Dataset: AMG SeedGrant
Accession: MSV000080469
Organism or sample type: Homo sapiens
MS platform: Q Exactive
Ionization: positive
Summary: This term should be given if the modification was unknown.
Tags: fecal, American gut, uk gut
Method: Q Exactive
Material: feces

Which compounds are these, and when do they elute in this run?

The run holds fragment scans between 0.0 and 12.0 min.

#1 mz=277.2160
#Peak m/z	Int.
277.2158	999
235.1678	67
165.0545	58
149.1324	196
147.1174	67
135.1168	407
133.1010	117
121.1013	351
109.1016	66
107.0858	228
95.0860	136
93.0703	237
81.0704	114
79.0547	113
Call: Peaks explained: 135.1168 C10H15+, 121.1013 C9H13+, 93.0703 C7H9+. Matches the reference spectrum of FA 18:3;O: C18H30O3, ion [M+H-H2O]+. Retention time: 6.3 min.

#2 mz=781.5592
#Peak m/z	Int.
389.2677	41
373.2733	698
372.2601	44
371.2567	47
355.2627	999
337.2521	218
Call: C24H38O4, [2M+H]+: CC(CCC(=O)O)C1CCC2C3CC(=O)C4CC(O)CCC4(C)C3CCC12C or an isomer (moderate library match). Retention time: 6.2 min.

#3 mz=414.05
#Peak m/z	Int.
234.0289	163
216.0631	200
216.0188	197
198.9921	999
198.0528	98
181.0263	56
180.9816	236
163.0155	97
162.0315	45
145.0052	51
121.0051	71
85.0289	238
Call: Fragments: 198.9921 C6H9Cl2O3+, 85.0289 C4H5O2+. Sucralose, C12H19Cl3O8, [M+NH4]+, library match (level 2). SMILES OCC1OC(OC2(CCl)OC(CCl)C(O)C2O)C(O)C(O)C1Cl Isomers are not excluded. Retention time: 3.0 min.

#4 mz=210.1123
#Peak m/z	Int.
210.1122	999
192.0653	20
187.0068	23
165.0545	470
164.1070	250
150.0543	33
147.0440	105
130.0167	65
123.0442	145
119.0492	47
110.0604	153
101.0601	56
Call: Level 3: C11H15NO3 | [M+H]+ | CCNC(Cc1ccc(O)cc1)C(=O)O or isomer. Retention time: 0.8 min.

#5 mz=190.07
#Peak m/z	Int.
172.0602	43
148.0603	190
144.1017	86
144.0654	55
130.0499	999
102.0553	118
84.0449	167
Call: Neutral losses: C2H2O (ketene) to 148.0603, C2H4O2 (acetic acid) to 130.0499. Level 2: N-acetyl-dl-glutamic acid | C7H11NO5 | [M+H]+ | C(C)(=O)NC(CCC(=O)O)C(=O)O. Retention time: 0.7 min.

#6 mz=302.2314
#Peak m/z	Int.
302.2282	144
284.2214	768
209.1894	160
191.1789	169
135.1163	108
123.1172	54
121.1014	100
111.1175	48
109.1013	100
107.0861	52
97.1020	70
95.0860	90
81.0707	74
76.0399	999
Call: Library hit: 3-hydroxytetradecanoyl glycine; C16H31NO4; [M+H]+; CCCCCCCCCCCC(O)CC(=O)NCC(=O)O. Chain, branch and double-bond positions are not determined. Retention time: 6.1 min.

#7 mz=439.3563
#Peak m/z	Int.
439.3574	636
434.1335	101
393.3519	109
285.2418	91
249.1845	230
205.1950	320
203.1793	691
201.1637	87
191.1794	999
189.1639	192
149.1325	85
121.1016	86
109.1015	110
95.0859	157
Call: Oleanolic acid, C30H48O3, [M+H-H2O]+, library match (level 2). SMILES C1CC2(C)C(CCC3(C)C2CC=C2C4CC(C)(C)CCC4(C(=O)O)CCC23C)C(C)(C)C1O Ambiguous: Ursolic acid (CC1CCC2(C(=O)O)CCC3(C)C(=CCC4C5(C)CCC(O)C(C)(C)C5CCC43C)C2C1C) fits too. Retention time: 6.1 min.

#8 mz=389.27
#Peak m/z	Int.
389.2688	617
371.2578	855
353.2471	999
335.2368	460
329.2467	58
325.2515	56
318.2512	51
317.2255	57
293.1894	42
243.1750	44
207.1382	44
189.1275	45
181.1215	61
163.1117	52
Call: Assigned ions: 371.2578 C24H35O3+, 353.2471 C24H33O2+. C24H37O4+ fits the precursor and fragments; [M+H]+ of C24H36O4. Structure not assigned. Retention time: 5.2 min.
